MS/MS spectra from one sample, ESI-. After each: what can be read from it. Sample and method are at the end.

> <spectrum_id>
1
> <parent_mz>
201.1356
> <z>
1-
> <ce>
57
114.056 <31> "C5H8NO2- (loss of C3H9N3)" | 156.078 <100> "C6H10N3O2- (loss of C2H7N)" | 201.136 <66> "C8H17N4O2- (precursor)"
END
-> Likely formula C8H18N4O2 ([M-H]-, ion C8H17N4O2-). Likely class: Carboxylic acids and derivatives. Eluted at 541 s.
Chance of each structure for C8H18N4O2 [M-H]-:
  N,N-dimethylarginine, [H]N=C(NCCCC(N)C(=O)O)N(C)C: 0.14
  something else: 0.86

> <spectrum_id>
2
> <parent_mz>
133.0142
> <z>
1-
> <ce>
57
71.014 <69> "C3H3O2- (loss of CH2O3)" | 72.993 <20> "C2HO3- (loss of C2H4O2)" | 89.025 <9> "C3H5O3- (loss of CO2)" | 115.004 <100> "C4H3O4- (loss of H2O)" | 133.014 <28> "C4H5O5- (precursor)"
END
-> Composition C4H5O5-; not identified further. Eluted at 542 s.

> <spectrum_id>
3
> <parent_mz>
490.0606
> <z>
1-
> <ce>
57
78.959 <39> "O3P-" | 96.969 <6> "H2O4P-" | 110.025 <100> "C5H4NO2-" | 111.009 <7> "C5H3O3-" | 128.035 <13> "C5H6NO3-" | 168.991 <6> "C3H6O6P-" | 240.052 <37> "C10H10NO6-" | 302.052 <55> "C11H12NO9-" | 320.062 <17> "C11H14NO10-" | 394.922 <5>
END
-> Formula only (level 4): C14H22NO16P, [M-H]-. Eluted at 542 s.

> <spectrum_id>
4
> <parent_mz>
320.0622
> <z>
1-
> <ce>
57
86.025 <8> "C3H4NO2-" | 110.025 <100> "C5H4NO2-" | 111.009 <11> "C5H3O3-" | 128.035 <27> "C5H6NO3-" | 146.046 <3> | 172.061 <3> | 196.062 <6> "C9H10NO4-" | 216.051 <4> "C8H10NO6-" | 240.051 <73> "C10H10NO6- (loss of CH4O4)" | 284.040 <7> "C11H10NO8- (loss of 2 H2O)"
302.052 <14> "C11H12NO9- (loss of H2O)"
END
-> Composition C11H14NO10-; not identified further. Likely class: Carboxylic acids and derivatives. Eluted at 542 s.

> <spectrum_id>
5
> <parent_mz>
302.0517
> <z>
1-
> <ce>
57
110.025 <100> "C5H4NO2-" | 111.009 <3> | 128.035 <19> "C5H6NO3-" | 196.062 <3> | 240.051 <31> "C10H10NO6- (loss of CH2O3)" | 284.041 <4> "C11H10NO8- (loss of H2O)" | 302.052 <4> "C11H12NO9- (precursor)"
END
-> Composition C11H12NO9-; not identified further. Likely class: Carboxylic acids and derivatives. Eluted at 544 s.

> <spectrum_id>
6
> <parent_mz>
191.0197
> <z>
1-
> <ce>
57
72.993 <4> "C2HO3-" | 73.029 <7> "C3H5O2-" | 85.030 <30> "C4H5O2-" | 87.009 <24> "C3H3O3-" | 87.925 <13> | 102.949 <53> | 111.009 <100> "C5H3O3- (loss of CH4O4)" | 117.020 <6> "C4H5O4- (loss of C2H2O3)" | 118.051 <4> | 129.018 <6> "C5H5O4- (loss of CH2O3)"
146.938 <15> | 154.998 <7> | 173.008 <12> "C6H5O6- (loss of H2O)" | 191.019 <24> "C6H7O7- (precursor)"
END
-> Likely formula C6H8O7 ([M-H]-, ion C6H7O7-). Likely class: Carboxylic acids and derivatives. Eluted at 545 s.
Chance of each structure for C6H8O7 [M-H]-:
  Citric acid, O=C(O)CC(O)(CC(=O)O)C(=O)O: 0.28
  Isocitric acid, O=C(O)CC(C(=O)O)C(O)C(=O)O: 0.14
  2-(dioxiran-3-ylmethyl)-2-hydroxybutanedioic acid, O=C(O)CC(O)(CC1OO1)C(=O)O: 0.03
  something else: 0.55

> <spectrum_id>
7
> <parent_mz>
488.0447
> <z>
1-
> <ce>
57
78.959 <100> "O3P-" | 110.025 <20> "C5H4NO2-" | 128.035 <4> | 166.975 <26> "C3H4O6P-" | 240.051 <12> "C10H10NO6-" | 302.052 <16> "C11H12NO9-" | 320.062 <6> "C11H14NO10-"
END
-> Tentative composition C14H19NO16P-. Eluted at 545 s.

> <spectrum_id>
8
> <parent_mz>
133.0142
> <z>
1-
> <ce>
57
59.014 <2> | 71.014 <62> "C3H3O2- (loss of CH2O3)" | 72.993 <22> "C2HO3- (loss of C2H4O2)" | 85.042 <2> | 89.024 <11> "C3H5O3- (loss of CO2)" | 115.004 <100> "C4H3O4- (loss of H2O)" | 133.014 <27> "C4H5O5- (precursor)"
END
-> Composition C4H5O5-; not identified further. Likely class: Hydroxy acids and derivatives. Eluted at 546 s.

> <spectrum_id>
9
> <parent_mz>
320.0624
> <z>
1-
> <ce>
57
86.025 <8> "C3H4NO2-" | 110.025 <100> "C5H4NO2-" | 110.048 <2> | 111.009 <10> "C5H3O3-" | 128.035 <24> "C5H6NO3-" | 146.046 <2> | 172.061 <3> | 196.061 <6> "C9H10NO4-" | 216.051 <2> | 240.051 <57> "C10H10NO6- (loss of CH4O4)"
284.041 <5> "C11H10NO8- (loss of 2 H2O)" | 302.052 <11> "C11H12NO9- (loss of H2O)"
END
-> Likely formula C11H15NO10 ([M-H]-, ion C11H14NO10-). Likely class: Carboxylic acids and derivatives. Eluted at 547 s.
Chance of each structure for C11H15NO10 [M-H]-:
  O=C(O)CCC(NC(=O)CC(O)(CC(=O)O)C(=O)O)C(=O)O: 0.47
  O=C(O)CCC(NC(=O)C(O)(CC(=O)O)CC(=O)O)C(=O)O: 0.30
  something else: 0.23

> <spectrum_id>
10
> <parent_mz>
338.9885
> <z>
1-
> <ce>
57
56.041 <3> | 78.959 <100> "O3P-" | 84.040 <3> | 96.969 <6> "H2O4P-" | 166.975 <36> "C3H4O6P-" | 168.990 <4> | 189.137 <3> | 217.753 <4>
END
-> Likely formula C6H14O12P2 ([M-H]-, ion C6H13O12P2-). Likely class: Organooxygen compounds. Eluted at 547 s.
Chance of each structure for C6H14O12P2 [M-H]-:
  1,6-di-O-phosphono-fructose, O=C(COP(=O)(O)O)C(O)C(O)C(O)COP(=O)(O)O: 0.11
  Fosfructose, O=P(O)(O)OCC1OC(O)(COP(=O)(O)O)C(O)C1O: 0.08
  Fructose 2,6-bisphosphate, O=P(O)(O)OCC1OC(CO)(OP(=O)(O)O)C(O)C1O: 0.05
  Glucose-1,6-diphosphate, O=P(O)(O)OCC1OC(OP(=O)(O)O)C(O)C(O)C1O: 0.04
  something else: 0.72

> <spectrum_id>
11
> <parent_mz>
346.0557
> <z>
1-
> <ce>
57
78.959 <100> "O3P-" | 96.970 <17> "H2O4P-" | 107.036 <3> "C4H3N4-" | 134.047 <12> "C5H4N5-" | 150.980 <2> "C3H4O5P-" | 211.000 <2> | 346.056 <50> "C10H13N5O7P- (precursor)"
END
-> [M-H]-, C10H14N5O7P, c1nc2c(N)ncnc2n1C1OC(COP(=O)(O)O)C(O)C1O, adenosine 5'-monophosphate [level 2] Could also be 3'-AMP (Nc1ncnc2c1ncn2C1OC(CO)C(OP(=O)(O)O)C1O). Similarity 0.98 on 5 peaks. Eluted at 548 s.

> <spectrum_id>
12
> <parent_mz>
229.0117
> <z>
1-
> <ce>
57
71.014 <2> | 78.959 <96> "O3P-" | 96.970 <100> "H2O4P-" | 114.056 <35> | 138.980 <12> "C2H4O5P- (loss of C3H6O3)" | 229.012 <4> "C5H10O8P- (precursor)"
END
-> Likely formula C5H11O8P ([M-H]-, ion C5H10O8P-). Eluted at 548 s.
Chance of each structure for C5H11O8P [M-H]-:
  Ribose-5-phosphate, O=CC(O)C(O)C(O)COP(=O)(O)O: 0.36
  Ribose 5-phosphate, O=P(O)(O)OCC1OC(O)C(O)C1O: 0.11
  something else: 0.53

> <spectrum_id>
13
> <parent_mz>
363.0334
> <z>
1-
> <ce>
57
53.957 <6> | 78.959 <100> "O3P-" | 83.993 <7> | 96.970 <12> "H2O4P-" | 166.975 <25> "C3H4O6P-"
END
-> Composition C9H16O13P-; not identified further. Eluted at 550 s.
Chance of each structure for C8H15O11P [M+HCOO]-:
  3-deoxy-8-O-phosphono-manno-oct-2-ulosonic acid, O=C(O)C(=O)CC(O)C(O)C(O)C(O)COP(=O)(O)O: 0.26
  something else: 0.74

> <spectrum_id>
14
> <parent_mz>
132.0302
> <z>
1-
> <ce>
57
71.014 <25> "C3H3O2- (loss of CH3NO2)" | 72.009 <2> | 72.993 <3> | 88.040 <100> "C3H6NO2- (loss of CO2)" | 104.920 <2> | 114.020 <2> | 115.004 <32> "C4H3O4- (loss of NH3)" | 132.030 <26> "C4H6NO4- (precursor)"
END
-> C4H7NO4, seen as [M-H]-; assigned to Aspartic acid, NC(CC(=O)O)C(=O)O. Eluted at 550 s.
Chance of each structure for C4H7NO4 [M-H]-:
  Aspartic acid, NC(CC(=O)O)C(=O)O: 0.97
  something else: 0.03

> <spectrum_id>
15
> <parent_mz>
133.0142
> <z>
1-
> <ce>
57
71.014 <58> "C3H3O2- (loss of CH2O3)" | 72.993 <16> "C2HO3- (loss of C2H4O2)" | 88.040 <3> | 89.024 <8> "C3H5O3- (loss of CO2)" | 89.044 <5> | 96.969 <3> | 114.983 <3> | 115.004 <100> "C4H3O4- (loss of H2O)" | 116.006 <2> | 133.014 <27> "C4H5O5- (precursor)"
END
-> Composition C4H5O5-; not identified further. Likely class: Hydroxy acids and derivatives. Eluted at 551 s.

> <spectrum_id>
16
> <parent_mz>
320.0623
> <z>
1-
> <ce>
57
86.025 <8> "C3H4NO2-" | 110.025 <100> "C5H4NO2-" | 111.009 <9> "C5H3O3-" | 128.035 <22> "C5H6NO3-" | 172.061 <3> | 196.062 <4> | 216.051 <3> | 217.214 <3> | 240.051 <45> "C10H10NO6- (loss of CH4O4)" | 284.041 <5> "C11H10NO8- (loss of 2 H2O)"
302.052 <9> "C11H12NO9- (loss of H2O)"
END
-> Likely formula C11H15NO10 ([M-H]-, ion C11H14NO10-). Likely class: Carboxylic acids and derivatives. Eluted at 551 s.
Chance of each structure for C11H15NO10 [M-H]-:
  O=C(O)CCC(NC(=O)CC(O)(CC(=O)O)C(=O)O)C(=O)O: 0.47
  O=C(O)CCC(NC(=O)C(O)(CC(=O)O)CC(=O)O)C(=O)O: 0.30
  something else: 0.23

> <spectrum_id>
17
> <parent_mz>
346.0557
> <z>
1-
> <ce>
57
78.959 <100> "O3P-" | 96.969 <16> "H2O4P-" | 107.036 <3> | 134.047 <11> "C5H4N5-" | 211.001 <3> "C5H8O7P-" | 346.056 <39> "C10H13N5O7P- (precursor)"
END
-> Putatively adenosine 5'-monophosphate (C10H14N5O7P, [M-H]-): Nc1ncnc2c1ncn2C1OC(COP(=O)(O)O)C(O)C1O Ambiguous: 3'-AMP (Nc1ncnc2c1ncn2C1OC(CO)C(OP(=O)(O)O)C1O) fits too. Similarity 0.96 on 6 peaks. Eluted at 552 s.

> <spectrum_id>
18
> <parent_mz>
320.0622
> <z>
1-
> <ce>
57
70.992 <3> | 86.025 <11> "C3H4NO2-" | 110.025 <100> "C5H4NO2-" | 111.009 <7> "C5H3O3-" | 128.036 <22> "C5H6NO3-" | 171.937 <3> | 172.063 <4> | 196.062 <5> "C9H10NO4-" | 218.855 <8> | 240.051 <51> "C10H10NO6- (loss of CH4O4)"
302.052 <13> "C11H12NO9- (loss of H2O)"
END
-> Likely formula C11H15NO10 ([M-H]-, ion C11H14NO10-). Eluted at 557 s.
Chance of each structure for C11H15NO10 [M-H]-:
  O=C(O)CCC(NC(=O)CC(O)(CC(=O)O)C(=O)O)C(=O)O: 0.47
  O=C(O)CCC(NC(=O)C(O)(CC(=O)O)CC(=O)O)C(=O)O: 0.30
  something else: 0.23

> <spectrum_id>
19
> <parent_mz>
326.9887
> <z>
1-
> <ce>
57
78.959 <100> "O3P-" | 96.970 <17> "H2O4P-" | 104.919 <3> | 138.980 <5> "C2H4O5P-" | 199.910 <3> | 211.002 <8> | 229.012 <50> "C5H10O8P- (loss of H3PO4)"
END
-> Likely formula C5H14O12P2 ([M-H]-, ion C5H13O12P2-). Eluted at 557 s.
Chance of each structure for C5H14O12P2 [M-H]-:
  O=P(O)(O)OCC(O)C(O)C(O)(O)COP(=O)(O)O: 0.06
  O=P(O)(O)OCC(O)C(O)C(O)C(O)OP(=O)(O)O (in silico): 0.05
  something else: 0.89

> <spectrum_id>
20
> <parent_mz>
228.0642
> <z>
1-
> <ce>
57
78.959 <100> "O3P-" | 96.970 <4> | 122.985 <5> "C2H4O4P-" | 168.043 <56> "C4H11NO4P- (loss of C2H4O2)"
END
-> Composition C6H15NO6P-; not identified further. Eluted at 558 s.

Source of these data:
Species: Homo sapiens
Acquired on: Thermo Q Exactive HF hybrid Orbitrap
Preparation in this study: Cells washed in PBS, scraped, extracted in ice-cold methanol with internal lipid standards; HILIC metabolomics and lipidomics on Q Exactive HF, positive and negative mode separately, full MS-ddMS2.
This injection: strain: A549; treatment: mock infection (DMEM only); time: 4 days; material: A549 cells; genotype: Human
Study: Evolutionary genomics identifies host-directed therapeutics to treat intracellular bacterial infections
